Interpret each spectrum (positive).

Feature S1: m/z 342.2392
70.065 (79)[C4H8N+] 86.097 (23)[C5H12N+] 183.149 (11)[C10H19N2O+] 211.144 (10)[C11H19N2O2+] 229.155 (100)[C11H21N2O3+] 230.158 (5) 342.239 (13)[precursor]
Result: C17H31N3O4, seen as [M+H]+. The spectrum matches diprotin A, CCC(C)C(N)C(=O)N1CCCC1C(=O)NC(C(=O)O)C(C)CC (MSI level 2). Regioisomers cannot be ruled out by MS2. Elutes at 2.0 min.

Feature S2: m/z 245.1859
55.055 (6)[C4H7+] 72.081 (100)[C4H10N+] 86.097 (48)[C5H12N+] 132.102 (5)[C6H14NO2+] 146.118 (63)[C7H16NO2+] 245.186 (8)[precursor]
Result: C12H25N2O3+; most likely C12H24N2O3 as [M+H]+. No structure assigned. Estimated probability 1.00. Elutes at 2.0 min.

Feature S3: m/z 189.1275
56.965 (15) 105.070 (7)[C8H9+] 119.085 (15)[C9H11+] 143.086 (6)[C11H11+] 144.045 (13) 145.101 (15)[C11H13+] 147.117 (27)[C11H15+] 156.094 (21)[C12H12+•] 159.117 (6)[C12H15+] 161.096 (6)[C11H13O+] 166.943 (18) 171.117 (48)[C13H15+] 184.028 (7) 189.127 (100)[precursor]
Result: The ion is best explained as C13H17O+. Elutes at 2.0 min.

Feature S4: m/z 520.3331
87.044 (8)[C4H7O2+] 89.060 (100)[C4H9O2+] 133.086 (58)[C6H13O3+] 177.112 (16)[C8H17O4+] 503.307 (5)[C22H47O12+]
Result: Neutral formula C22H46O12 ([M+NH4]+); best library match undecaethylene glycol, SMILES OCCOCCOCCOCCOCCOCCOCCOCCOCCOCCOCCO. Elutes at 2.0 min.

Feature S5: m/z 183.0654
72.937 (9) 95.049 (75)[C6H7O+] 95.086 (6)[C7H11+] 113.964 (85) 123.044 (100)[C7H7O2+] 123.081 (16) 125.060 (8)[C7H9O2+] 131.974 (37) 137.097 (5) 140.047 (25)[C7H8O3+•] 141.959 (15) 155.070 (35)[C8H11O3+] 159.969 (19) 183.066 (9)[precursor]
Result: C9H11O4+; most likely C9H10O4 as [M+H]+. No structure assigned. Estimated probability 0.97. Elutes at 2.0 min.
Chance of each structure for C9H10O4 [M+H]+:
0.39 Syringaldehyde, COc1cc(C=O)cc(OC)c1O
0.61 none of these

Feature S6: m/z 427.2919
70.065 (100)[C4H8N+] 72.081 (62)[C4H10N+] 86.097 (77)[C5H12N+] 116.071 (53)[C5H10NO2+] 169.134 (40)[C9H17N2O+] 171.149 (18)[C9H19N2O+] 183.149 (21)[C10H19N2O+] 185.165 (46)[C10H21N2O+] 197.129 (29)[C10H17N2O2+] 199.145 (28)[C10H19N2O2+] 211.144 (26)[C11H19N2O2+] 213.160 (66)[C11H21N2O2+] 215.140 (39)[C10H19N2O3+] 314.206 (20)[C15H28N3O4+]
Result: C21H39N4O5+; most likely C21H38N4O5 as [M+H]+. No structure assigned. Estimated probability 0.92. Elutes at 2.0 min.

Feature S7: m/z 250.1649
67.055 (12)[C5H7+] 95.086 (100)[C7H11+] 97.065 (13)[C6H9O+] 101.060 (13)[C5H9O2+] 102.091 (22) 103.039 (19)[C4H7O3+] 116.107 (21) 119.070 (14)[C5H11O3+] 123.117 (20)[C9H15+] 137.096 (19)[C9H13O+] 141.091 (19)[C8H13O2+] 155.107 (16)[C9H15O2+] 159.102 (40)[C8H15O3+] 215.128 (76)[C11H19O4+]
Result: Composition C11H24NO5+; not identified further. Estimated probability 1.00. Elutes at 2.0 min.

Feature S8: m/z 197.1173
91.054 (4)[C7H7+] 93.070 (11)[C7H9+] 105.070 (7)[C8H9+] 107.086 (39)[C8H11+] 109.101 (5)[C8H13+] 121.065 (4)[C8H9O+] 133.101 (36)[C10H13+] 135.117 (53)[C10H15+] 137.096 (4)[C9H13O+] 151.112 (5)[C10H15O+] 161.096 (31)[C11H13O+] 179.107 (100)[C11H15O2+] 180.110 (5) 197.117 (74)[precursor]
Result: Level 2: Loliolide | C11H16O3 | [M+H]+ | CC1(C)CC(O)CC2(C)OC(=O)C=C12. Elutes at 2.0 min.

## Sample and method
Source given for the study: environmental samples
Acquired on: Q Exactive
Preparation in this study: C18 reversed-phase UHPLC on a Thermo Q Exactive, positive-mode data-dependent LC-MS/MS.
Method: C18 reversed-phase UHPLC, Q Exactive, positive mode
Title: EMP 500 Metabolomics
Accession: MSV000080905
